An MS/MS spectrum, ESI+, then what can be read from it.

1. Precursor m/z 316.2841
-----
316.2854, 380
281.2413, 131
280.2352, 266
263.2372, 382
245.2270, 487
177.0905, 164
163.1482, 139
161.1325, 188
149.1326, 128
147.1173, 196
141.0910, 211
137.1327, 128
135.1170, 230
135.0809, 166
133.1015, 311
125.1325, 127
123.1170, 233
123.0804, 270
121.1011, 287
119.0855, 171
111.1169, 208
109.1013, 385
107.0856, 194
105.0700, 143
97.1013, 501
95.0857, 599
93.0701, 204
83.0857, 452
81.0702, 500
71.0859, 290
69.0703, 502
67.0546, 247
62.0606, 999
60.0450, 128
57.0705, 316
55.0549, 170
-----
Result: Best ion formula, uncertain: C18H38NO3+. Elutes at 322 s.
Fragment ions: 55.0549 C4H7+; 57.0705 C4H9+; 67.0546 C5H7+; 69.0703 C5H9+; 71.0859 C5H11+; 81.0702 C6H9+; 83.0857 C6H11+; 93.0701 C7H9+; 95.0857 C7H11+; 97.1013 C7H13+; 105.0700 C8H9+; 107.0856 C8H11+; 109.1013 C8H13+; 111.1169 C8H15+; 119.0855 C9H11+ (loss of C9H27NO3); 123.1170 C9H15+ (loss of C9H23NO3); 125.1325 C9H17+ (loss of C9H21NO3); 135.0809 C9H11O+ (loss of C9H27NO2); 135.1170 C10H15+ (loss of C8H23NO3); 137.1327 C10H17+ (loss of C8H21NO3); 141.0910 C8H13O2+ (loss of C10H25NO); 147.1173 C11H15+ (loss of C7H23NO3); 149.1326 C11H17+ (loss of C7H21NO3); 161.1325 C12H17+ (loss of C6H21NO3); 163.1482 C12H19+ (loss of C6H19NO3); 245.2270 C18H29+ (loss of H9NO3); 263.2372 C18H31O+ (loss of 2 H2O + NH3); 316.2854 C18H38NO3+ precursor

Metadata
Organism: Homo sapiens
MS platform: Q Exactive
Preparation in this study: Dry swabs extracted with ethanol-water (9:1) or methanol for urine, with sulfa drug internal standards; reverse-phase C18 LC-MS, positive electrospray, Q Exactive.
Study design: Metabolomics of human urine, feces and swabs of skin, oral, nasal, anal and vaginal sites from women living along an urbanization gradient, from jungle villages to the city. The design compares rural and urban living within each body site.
Extract: ethanol-water (9:1)
Material: nasal cavity
Clinical group: healthy
Method: C18 positive ESI, Q Exactive
Title: Amerindians UrbanizationGradient
MassIVE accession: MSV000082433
